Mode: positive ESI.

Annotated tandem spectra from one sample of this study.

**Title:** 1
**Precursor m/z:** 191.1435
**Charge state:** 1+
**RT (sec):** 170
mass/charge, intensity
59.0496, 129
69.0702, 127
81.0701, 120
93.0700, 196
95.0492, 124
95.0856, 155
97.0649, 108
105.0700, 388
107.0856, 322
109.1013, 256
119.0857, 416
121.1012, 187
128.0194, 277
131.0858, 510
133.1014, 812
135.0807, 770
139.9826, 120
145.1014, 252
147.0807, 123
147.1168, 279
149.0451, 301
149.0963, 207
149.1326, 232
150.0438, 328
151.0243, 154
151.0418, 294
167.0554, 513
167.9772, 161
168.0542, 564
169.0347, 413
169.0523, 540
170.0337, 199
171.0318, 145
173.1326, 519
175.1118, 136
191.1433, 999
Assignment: The ion is C13H19O+. (p = 0.99).
Ranked candidates for C13H18O [M+H]+: 4-(2,6,6-trimethylcyclohex-2-en-1-ylidene)but-3-en-2-one, CC(=O)C=C=C1C(C)=CCCC1(C)C, p=0.13; 4-(2,4,4-trimethylcyclohexa-1,5-dien-1-yl)but-3-en-2-one, CC(=O)C=CC1=C(C)CC(C)(C)C=C1, p=0.05; none of these, p=0.82
Peak assignments: 59.0496 C3H7O+; 69.0702 C5H9+; 81.0701 C6H9+; 93.0700 C7H9+ (C6H10O lost); 95.0492 C6H7O+ (C7H12 lost); 95.0856 C7H11+ (C6H8O lost); 97.0649 C6H9O+ (C7H10 lost); 105.0700 C8H9+ (C5H10O lost); 107.0856 C8H11+ (C5H8O lost); 109.1013 C8H13+ (C5H6O lost); 119.0857 C9H11+ (C4H8O lost); 121.1012 C9H13+ (C4H6O lost); 131.0858 C10H11+ (C3H8O lost); 133.1014 C10H13+ (C3H6O lost); 135.0807 C9H11O+ (C4H8 lost); 145.1014 C11H13+ (C2H6O lost); 147.0807 C10H11O+ (C3H8 lost); 147.1168 C11H15+ (C2H4O lost); 149.0963 C10H13O+ (C3H6 lost); 149.1326 C11H17+ (C2H2O lost); 173.1326 C13H17+ (H2O lost); 175.1118 C12H15O+ (CH4 lost); 191.1433 C13H19O+ (precursor)

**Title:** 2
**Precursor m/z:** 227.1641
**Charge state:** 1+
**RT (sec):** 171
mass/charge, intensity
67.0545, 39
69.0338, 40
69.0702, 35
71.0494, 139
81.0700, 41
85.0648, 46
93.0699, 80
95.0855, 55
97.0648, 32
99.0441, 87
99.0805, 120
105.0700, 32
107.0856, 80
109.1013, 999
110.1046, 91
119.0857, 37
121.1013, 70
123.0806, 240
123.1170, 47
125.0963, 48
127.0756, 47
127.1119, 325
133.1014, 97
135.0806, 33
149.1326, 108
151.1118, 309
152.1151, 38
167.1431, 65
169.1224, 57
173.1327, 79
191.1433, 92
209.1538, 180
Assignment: Level 3: related to the [M+H]+ ion of 6-[(2Z)-pent-2-en-1-yl]oxan-2-one, CCC=CCC1CCCC(=O)O1, with +C3H6O (+58.0419 Da). Likely C13H22O3, observed as [M+H]+. Treat the relationship as a lead only.
Peak assignments: 67.0545 C5H7+; 69.0338 C4H5O+; 69.0702 C5H9+; 71.0494 C4H7O+; 81.0700 C6H9+; 85.0648 C5H9O+; 93.0699 C7H9+; 95.0855 C7H11+; 97.0648 C6H9O+; 99.0441 C5H7O2+; 105.0700 C8H9+; 107.0856 C8H11+; 109.1013 C8H13+; 123.0806 C8H11O+; 123.1170 C9H15+; 125.0963 C8H13O+; 127.0756 C7H11O2+; 127.1119 C8H15O+; 133.1014 C10H13+ (C3H10O3 lost); 151.1118 C10H15O+ (C3H8O2 lost); 167.1431 C11H19O+ (C2H4O2 lost); 169.1224 C10H17O2+ (C3H6O lost); 191.1433 C13H19O+ (2 H2O lost); 209.1538 C13H21O2+ (H2O lost)

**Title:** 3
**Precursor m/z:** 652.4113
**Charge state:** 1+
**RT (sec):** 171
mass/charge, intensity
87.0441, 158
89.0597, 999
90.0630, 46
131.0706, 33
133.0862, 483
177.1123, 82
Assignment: Formula C28H58O15, ion [M+NH4]+. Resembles HO-PEG14-OH (O(CCO)CCOCCOCCOCCOCCOCCOCCOCCOCCOCCOCCOCCOCCO) but not peak for peak; possibly an isomer.
Peak assignments: 87.0441 C4H7O2+; 89.0597 C4H9O2+; 131.0706 C6H11O3+; 133.0862 C6H13O3+; 177.1123 C8H17O4+

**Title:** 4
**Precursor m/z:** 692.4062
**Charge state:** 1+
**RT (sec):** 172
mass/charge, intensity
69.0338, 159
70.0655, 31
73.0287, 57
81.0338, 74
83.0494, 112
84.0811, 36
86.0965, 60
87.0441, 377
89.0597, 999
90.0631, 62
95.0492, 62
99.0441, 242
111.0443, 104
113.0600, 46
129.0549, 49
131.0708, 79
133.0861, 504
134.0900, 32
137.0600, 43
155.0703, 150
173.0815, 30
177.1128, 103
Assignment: Likely formula C30H58O16 ([M+NH4]+, ion C30H62NO16+). (p = 0.95).
Ranked candidates for C30H58O16 [M+NH4]+: OCCOCCOCCOCCOCCOCCOC1COC2C(OCCOCCOCCOCCOCCOCCO)COC12 (in silico), p=0.13; O=C(O)CCCCC(=O)OCCOCCOCCOCCOCCOCCOCCOCCOCCOCCOCCOCCO, p=0.05; O=C(CCCCC(=O)OCCOCCOCCOCCOCCOCCO)OCCOCCOCCOCCOCCOCCO (in silico), p=0.03; none of these, p=0.79
Peak assignments: 69.0338 C4H5O+; 73.0287 C3H5O2+; 81.0338 C5H5O+; 83.0494 C5H7O+; 87.0441 C4H7O2+; 89.0597 C4H9O2+; 95.0492 C6H7O+; 99.0441 C5H7O2+; 111.0443 C6H7O2+; 113.0600 C6H9O2+; 129.0549 C6H9O3+; 131.0708 C6H11O3+; 133.0861 C6H13O3+; 137.0600 C8H9O2+; 155.0703 C8H11O3+; 177.1128 C8H17O4+

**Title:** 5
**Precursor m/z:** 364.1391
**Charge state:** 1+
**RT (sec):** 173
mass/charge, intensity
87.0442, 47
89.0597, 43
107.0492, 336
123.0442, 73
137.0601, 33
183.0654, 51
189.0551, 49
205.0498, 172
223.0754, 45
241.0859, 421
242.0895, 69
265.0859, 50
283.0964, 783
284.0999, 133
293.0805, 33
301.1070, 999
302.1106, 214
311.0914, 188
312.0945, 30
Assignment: Likely formula C18H18O7 ([M+NH4]+, ion C18H22NO7+). (p = 0.99).
Peak assignments: 87.0442 C4H7O2+; 89.0597 C4H9O2+; 107.0492 C7H7O+; 123.0442 C7H7O2+; 183.0654 C9H11O4+; 189.0551 C11H9O3+; 205.0498 C11H9O4+; 223.0754 C15H11O2+; 241.0859 C15H13O3+; 265.0859 C17H13O3+ (CH9NO4 lost); 283.0964 C17H15O4+ (CH7NO3 lost); 301.1070 C17H17O5+ (CH5NO2 lost); 311.0914 C18H15O5+ (2 H2O + NH3 lost)

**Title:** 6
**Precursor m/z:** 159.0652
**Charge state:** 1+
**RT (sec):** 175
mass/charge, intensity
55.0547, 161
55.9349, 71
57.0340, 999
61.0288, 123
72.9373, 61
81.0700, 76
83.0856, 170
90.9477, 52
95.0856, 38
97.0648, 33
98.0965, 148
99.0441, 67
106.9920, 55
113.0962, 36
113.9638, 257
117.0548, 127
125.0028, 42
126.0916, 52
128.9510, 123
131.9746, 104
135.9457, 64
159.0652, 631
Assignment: The ion is C7H11O4+. (p = 0.93).
Ranked candidates: [(E)-3-acetyloxyprop-2-enyl] acetate, CC(=O)OC=CCOC(C)=O as [M+H]+, p=0.08; 2-acetyloxyprop-1-enyl acetate, CC(=O)OC=C(C)OC(C)=O as [M+H]+, p=0.07; Glyceryl diacetate, CC(=O)OCC(CO)OC(C)=O as [M+H-H2O]+, p=0.05; none of these, p=0.80
Peak assignments: 55.0547 C4H7+; 57.0340 C3H5O+; 61.0288 C2H5O2+ (C5H6O2 lost); 81.0700 C6H9+ (CH2O4 lost); 99.0441 C5H7O2+ (C2H4O2 lost); 117.0548 C5H9O3+ (C2H2O lost); 159.0652 C7H11O4+ (precursor)

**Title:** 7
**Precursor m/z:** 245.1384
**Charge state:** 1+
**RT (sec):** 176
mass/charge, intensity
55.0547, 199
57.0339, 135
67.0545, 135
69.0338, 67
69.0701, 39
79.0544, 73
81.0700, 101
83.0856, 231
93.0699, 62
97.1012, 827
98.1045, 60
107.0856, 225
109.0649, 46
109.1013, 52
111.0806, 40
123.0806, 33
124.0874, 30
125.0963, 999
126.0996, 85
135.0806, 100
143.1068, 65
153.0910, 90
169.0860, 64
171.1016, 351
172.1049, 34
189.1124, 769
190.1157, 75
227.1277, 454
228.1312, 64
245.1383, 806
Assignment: The ion is C12H21O5+. (p = 1.00).
Peak assignments: 55.0547 C4H7+; 57.0339 C3H5O+; 67.0545 C5H7+; 69.0338 C4H5O+; 79.0544 C6H7+; 81.0700 C6H9+; 83.0856 C6H11+; 93.0699 C7H9+; 97.1012 C7H13+; 107.0856 C8H11+; 109.0649 C7H9O+; 109.1013 C8H13+; 125.0963 C8H13O+; 135.0806 C9H11O+; 143.1068 C8H15O2+; 153.0910 C9H13O2+ (C3H8O3 lost); 169.0860 C9H13O3+ (C3H8O2 lost); 171.1016 C9H15O3+ (C3H6O2 lost); 189.1124 C9H17O4+ (C3H4O lost); 227.1277 C12H19O4+ (H2O lost); 245.1383 C12H21O5+ (precursor)

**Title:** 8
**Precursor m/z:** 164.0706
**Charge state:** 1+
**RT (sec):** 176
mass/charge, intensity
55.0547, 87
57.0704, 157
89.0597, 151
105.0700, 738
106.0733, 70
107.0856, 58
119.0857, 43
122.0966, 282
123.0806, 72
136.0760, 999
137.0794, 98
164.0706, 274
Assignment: The ion is C9H10NO2+. (p = 1.00).
Ranked candidates for C9H11NO3 [M+H-H2O]+: Tyrosine, NC(Cc1ccc(O)cc1)C(=O)O, p=0.28; none of these, p=0.72
Peak assignments: 55.0547 C4H7+; 105.0700 C8H9+ (CHNO2 lost); 136.0760 C8H10NO+ (CO lost); 164.0706 C9H10NO2+ (precursor)

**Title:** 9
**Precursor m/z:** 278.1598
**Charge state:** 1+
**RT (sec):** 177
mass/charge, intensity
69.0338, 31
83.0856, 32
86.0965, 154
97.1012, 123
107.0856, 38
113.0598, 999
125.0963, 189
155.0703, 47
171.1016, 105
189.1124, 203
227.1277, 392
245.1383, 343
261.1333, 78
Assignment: Tentative composition C12H24NO6+. (p = 0.70).
Peak assignments: 97.1012 C7H13+; 113.0598 C6H9O2+; 125.0963 C8H13O+; 171.1016 C9H15O3+; 189.1124 C9H17O4+ (C3H7NO2 lost); 261.1333 C12H21O6+ (NH3 lost)

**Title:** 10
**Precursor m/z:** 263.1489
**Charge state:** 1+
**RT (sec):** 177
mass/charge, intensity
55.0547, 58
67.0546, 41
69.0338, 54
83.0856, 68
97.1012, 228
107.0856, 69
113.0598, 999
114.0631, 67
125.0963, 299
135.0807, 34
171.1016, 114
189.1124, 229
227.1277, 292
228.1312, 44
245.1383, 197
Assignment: Likely formula C12H22O6 ([M+H]+, ion C12H23O6+). (p = 0.99).
Peak assignments: 55.0547 C4H7+; 67.0546 C5H7+; 69.0338 C4H5O+; 83.0856 C6H11+; 97.1012 C7H13+; 107.0856 C8H11+; 113.0598 C6H9O2+; 125.0963 C8H13O+; 171.1016 C9H15O3+ (C3H8O3 lost); 189.1124 C9H17O4+ (C3H6O2 lost); 227.1277 C12H19O4+ (2 H2O lost); 245.1383 C12H21O5+ (H2O lost)

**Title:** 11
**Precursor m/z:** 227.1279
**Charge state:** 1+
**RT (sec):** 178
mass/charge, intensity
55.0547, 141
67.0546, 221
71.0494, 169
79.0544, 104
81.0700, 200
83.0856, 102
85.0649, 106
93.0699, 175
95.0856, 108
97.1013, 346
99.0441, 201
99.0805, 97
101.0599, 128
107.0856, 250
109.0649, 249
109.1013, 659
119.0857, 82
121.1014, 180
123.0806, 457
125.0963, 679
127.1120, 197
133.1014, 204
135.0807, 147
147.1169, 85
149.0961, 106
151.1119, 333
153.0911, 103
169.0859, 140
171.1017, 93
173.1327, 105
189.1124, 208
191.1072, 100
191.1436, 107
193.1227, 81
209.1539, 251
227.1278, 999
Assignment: The ion is C12H19O4+. (p = 1.00).
Peak assignments: 55.0547 C4H7+; 67.0546 C5H7+; 71.0494 C4H7O+; 79.0544 C6H7+; 81.0700 C6H9+; 83.0856 C6H11+; 85.0649 C5H9O+; 93.0699 C7H9+; 95.0856 C7H11+; 97.1013 C7H13+; 99.0441 C5H7O2+; 99.0805 C6H11O+; 101.0599 C5H9O2+; 107.0856 C8H11+; 109.0649 C7H9O+; 109.1013 C8H13+; 119.0857 C9H11+; 121.1014 C9H13+; 123.0806 C8H11O+; 125.0963 C8H13O+; 127.1120 C8H15O+; 133.1014 C10H13+ (C2H6O4 lost); 135.0807 C9H11O+ (C3H8O3 lost); 147.1169 C11H15+ (CH4O4 lost); 149.0961 C10H13O+ (C2H6O3 lost); 151.1119 C10H15O+ (C2H4O3 lost); 153.0911 C9H13O2+ (C3H6O2 lost); 169.0859 C9H13O3+ (C3H6O lost); 171.1017 C9H15O3+ (C3H4O lost); 189.1124 C9H17O4+ (C3H2 lost); 191.1072 C12H15O2+ (2 H2O lost); 227.1278 C12H19O4+ (precursor)

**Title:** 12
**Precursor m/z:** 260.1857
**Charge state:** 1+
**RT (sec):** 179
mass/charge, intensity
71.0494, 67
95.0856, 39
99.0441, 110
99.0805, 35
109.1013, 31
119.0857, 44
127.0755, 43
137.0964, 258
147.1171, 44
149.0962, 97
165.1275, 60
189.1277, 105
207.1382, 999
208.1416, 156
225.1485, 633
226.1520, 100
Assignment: Likely formula C13H22O4 ([M+NH4]+, ion C13H26NO4+). (p = 0.99).
Peak assignments: 71.0494 C4H7O+; 99.0441 C5H7O2+; 119.0857 C9H11+; 127.0755 C7H11O2+; 137.0964 C9H13O+; 147.1171 C11H15+; 149.0962 C10H13O+; 165.1275 C11H17O+ (C2H9NO3 lost); 189.1277 C13H17O+ (H9NO3 lost); 207.1382 C13H19O2+ (2 H2O + NH3 lost); 225.1485 C13H21O3+ (H2O + NH3 lost)

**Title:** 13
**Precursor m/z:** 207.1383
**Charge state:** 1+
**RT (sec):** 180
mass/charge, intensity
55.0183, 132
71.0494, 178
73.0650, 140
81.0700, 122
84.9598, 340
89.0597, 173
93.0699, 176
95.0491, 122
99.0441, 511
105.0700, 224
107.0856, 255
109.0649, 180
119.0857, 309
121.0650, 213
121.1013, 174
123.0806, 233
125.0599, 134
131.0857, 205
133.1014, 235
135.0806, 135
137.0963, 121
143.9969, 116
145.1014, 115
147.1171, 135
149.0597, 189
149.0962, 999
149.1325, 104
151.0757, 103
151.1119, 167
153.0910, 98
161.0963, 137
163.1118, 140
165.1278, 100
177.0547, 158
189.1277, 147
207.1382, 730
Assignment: The ion is C13H19O2+. (p = 1.00).
Peak assignments: 55.0183 C3H3O+; 71.0494 C4H7O+; 73.0650 C4H9O+; 81.0700 C6H9+; 93.0699 C7H9+; 95.0491 C6H7O+; 99.0441 C5H7O2+; 105.0700 C8H9+; 107.0856 C8H11+; 109.0649 C7H9O+ (C6H10O lost); 119.0857 C9H11+ (C4H8O2 lost); 121.0650 C8H9O+ (C5H10O lost); 121.1013 C9H13+ (C4H6O2 lost); 123.0806 C8H11O+ (C5H8O lost); 125.0599 C7H9O2+ (C6H10 lost); 131.0857 C10H11+ (C3H8O2 lost); 133.1014 C10H13+ (C3H6O2 lost); 135.0806 C9H11O+ (C4H8O lost); 137.0963 C9H13O+ (C4H6O lost); 145.1014 C11H13+ (C2H6O2 lost); 147.1171 C11H15+ (C2H4O2 lost); 149.0597 C9H9O2+ (C4H10 lost); 149.0962 C10H13O+ (C3H6O lost); 149.1325 C11H17+ (C2H2O2 lost); 151.0757 C9H11O2+ (C4H8 lost); 151.1119 C10H15O+ (C3H4O lost); 153.0910 C9H13O2+ (C4H6 lost); 161.0963 C11H13O+ (C2H6O lost); 163.1118 C11H15O+ (C2H4O lost); 165.1278 C11H17O+ (C2H2O lost); 189.1277 C13H17O+ (H2O lost); 207.1382 C13H19O2+ (precursor)

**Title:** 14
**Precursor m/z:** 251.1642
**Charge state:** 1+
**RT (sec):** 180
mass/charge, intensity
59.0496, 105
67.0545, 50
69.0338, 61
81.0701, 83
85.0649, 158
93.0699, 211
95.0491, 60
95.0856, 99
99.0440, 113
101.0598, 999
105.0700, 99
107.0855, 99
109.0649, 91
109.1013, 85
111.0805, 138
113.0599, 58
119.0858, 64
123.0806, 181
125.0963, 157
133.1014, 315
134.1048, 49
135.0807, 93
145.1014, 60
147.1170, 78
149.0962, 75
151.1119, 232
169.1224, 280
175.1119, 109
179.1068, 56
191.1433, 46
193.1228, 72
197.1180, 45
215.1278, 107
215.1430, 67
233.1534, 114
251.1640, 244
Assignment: The ion is C15H23O3+. (p = 1.00).
Peak assignments: 59.0496 C3H7O+; 67.0545 C5H7+; 69.0338 C4H5O+; 81.0701 C6H9+; 85.0649 C5H9O+; 93.0699 C7H9+; 95.0491 C6H7O+; 95.0856 C7H11+; 99.0440 C5H7O2+; 101.0598 C5H9O2+; 105.0700 C8H9+; 107.0855 C8H11+; 109.0649 C7H9O+; 109.1013 C8H13+; 111.0805 C7H11O+; 113.0599 C6H9O2+; 119.0858 C9H11+; 123.0806 C8H11O+; 125.0963 C8H13O+; 133.1014 C10H13+; 135.0807 C9H11O+; 145.1014 C11H13+; 147.1170 C11H15+; 149.0962 C10H13O+; 151.1119 C10H15O+; 169.1224 C10H17O2+ (C5H6O lost); 175.1119 C12H15O+ (C3H8O2 lost); 179.1068 C11H15O2+ (C4H8O lost); 191.1433 C13H19O+ (C2H4O2 lost); 193.1228 C12H17O2+ (C3H6O lost); 197.1180 C11H17O3+ (C4H6 lost); 215.1430 C15H19O+ (2 H2O lost); 233.1534 C15H21O2+ (H2O lost); 251.1640 C15H23O3+ (precursor)

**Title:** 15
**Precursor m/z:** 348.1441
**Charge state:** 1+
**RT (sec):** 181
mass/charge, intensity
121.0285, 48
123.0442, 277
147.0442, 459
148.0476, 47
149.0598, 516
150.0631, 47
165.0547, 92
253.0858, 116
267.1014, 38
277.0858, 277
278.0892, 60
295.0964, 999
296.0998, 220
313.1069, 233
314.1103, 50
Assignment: Likely formula C18H18O6 ([M+NH4]+, ion C18H22NO6+). (p = 0.99).
Ranked candidates for C18H18O6 [M+NH4]+: O=C(O)CC(c1cccc(O)c1)C(CC(=O)O)c1cccc(O)c1 (in silico), p=0.12; O=C(O)CCc1ccc(Oc2cc(CCC(=O)O)ccc2O)cc1, p=0.04; none of these, p=0.84
Peak assignments: 121.0285 C7H5O2+; 123.0442 C7H7O2+; 147.0442 C9H7O2+; 149.0598 C9H9O2+; 165.0547 C9H9O3+; 253.0858 C16H13O3+ (C2H9NO3 lost); 277.0858 C18H13O3+ (H9NO3 lost); 295.0964 C18H15O4+ (2 H2O + NH3 lost); 313.1069 C18H17O5+ (H2O + NH3 lost)

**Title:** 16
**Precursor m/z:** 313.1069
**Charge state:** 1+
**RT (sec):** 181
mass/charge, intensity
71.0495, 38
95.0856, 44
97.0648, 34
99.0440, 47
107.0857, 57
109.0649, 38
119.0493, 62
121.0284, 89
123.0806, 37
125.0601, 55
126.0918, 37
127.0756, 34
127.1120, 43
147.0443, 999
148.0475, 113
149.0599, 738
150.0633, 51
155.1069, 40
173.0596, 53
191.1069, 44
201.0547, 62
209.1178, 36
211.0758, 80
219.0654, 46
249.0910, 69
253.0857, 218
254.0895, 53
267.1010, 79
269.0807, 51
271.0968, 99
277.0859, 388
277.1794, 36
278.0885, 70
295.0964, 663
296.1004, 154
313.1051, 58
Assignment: The ion is C18H17O5+. (p = 1.00).
Peak assignments: 95.0856 C7H11+; 99.0440 C5H7O2+; 107.0857 C8H11+; 119.0493 C8H7O+; 121.0284 C7H5O2+; 125.0601 C7H9O2+; 147.0443 C9H7O2+; 149.0599 C9H9O2+; 173.0596 C11H9O2+; 201.0547 C12H9O3+; 211.0758 C14H11O2+; 219.0654 C12H11O4+ (C6H6O lost); 249.0910 C17H13O2+ (CH2O2 + H2O lost); 253.0857 C16H13O3+ (C2H4O2 lost); 267.1010 C17H15O3+ (CH2O2 lost); 269.0807 C16H13O4+ (C2H4O lost); 271.0968 C16H15O4+ (C2H2O lost); 277.0859 C18H13O3+ (2 H2O lost); 295.0964 C18H15O4+ (H2O lost); 313.1051 C18H17O5+ (precursor)

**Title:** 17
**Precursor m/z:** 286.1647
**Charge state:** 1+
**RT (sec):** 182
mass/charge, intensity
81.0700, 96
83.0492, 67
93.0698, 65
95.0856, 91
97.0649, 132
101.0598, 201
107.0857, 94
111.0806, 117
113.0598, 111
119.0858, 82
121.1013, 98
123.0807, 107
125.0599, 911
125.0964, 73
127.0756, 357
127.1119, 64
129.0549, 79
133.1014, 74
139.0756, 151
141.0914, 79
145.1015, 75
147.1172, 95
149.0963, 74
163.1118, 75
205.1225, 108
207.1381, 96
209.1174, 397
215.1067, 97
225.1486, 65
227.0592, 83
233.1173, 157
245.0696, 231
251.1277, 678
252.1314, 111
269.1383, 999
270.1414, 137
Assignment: Likely formula C14H20O5 ([M+NH4]+, ion C14H24NO5+). (p = 0.99).
Peak assignments: 81.0700 C6H9+; 83.0492 C5H7O+; 93.0698 C7H9+; 95.0856 C7H11+; 97.0649 C6H9O+; 101.0598 C5H9O2+; 107.0857 C8H11+; 111.0806 C7H11O+; 113.0598 C6H9O2+; 119.0858 C9H11+; 121.1013 C9H13+; 123.0807 C8H11O+; 125.0599 C7H9O2+; 125.0964 C8H13O+; 127.0756 C7H11O2+; 127.1119 C8H15O+; 129.0549 C6H9O3+; 133.1014 C10H13+; 139.0756 C8H11O2+; 141.0914 C8H13O2+; 145.1015 C11H13+; 147.1172 C11H15+; 149.0963 C10H13O+; 163.1118 C11H15O+; 205.1225 C13H17O2+ (CH7NO3 lost); 207.1381 C13H19O2+ (CH5NO3 lost); 209.1174 C12H17O3+ (C2H7NO2 lost); 215.1067 C14H15O2+ (H9NO3 lost); 225.1486 C13H21O3+ (CH3NO2 lost); 233.1173 C14H17O3+ (2 H2O + NH3 lost); 251.1277 C14H19O4+ (H2O + NH3 lost); 269.1383 C14H21O5+ (NH3 lost)

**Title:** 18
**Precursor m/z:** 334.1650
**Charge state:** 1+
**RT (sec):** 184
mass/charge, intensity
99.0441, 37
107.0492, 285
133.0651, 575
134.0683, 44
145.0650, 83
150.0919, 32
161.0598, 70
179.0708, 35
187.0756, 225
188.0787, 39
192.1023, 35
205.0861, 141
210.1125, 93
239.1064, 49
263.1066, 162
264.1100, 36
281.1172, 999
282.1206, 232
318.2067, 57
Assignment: Likely formula C18H20O5 ([M+NH4]+, ion C18H24NO5+). (p = 0.95).
Peak assignments: 107.0492 C7H7O+; 133.0651 C9H9O+; 145.0650 C10H9O+; 161.0598 C10H9O2+; 187.0756 C12H11O2+; 205.0861 C12H13O3+; 210.1125 C11H16NO3+; 239.1064 C16H15O2+ (C2H9NO3 lost); 263.1066 C18H15O2+ (H9NO3 lost); 281.1172 C18H17O3+ (2 H2O + NH3 lost)
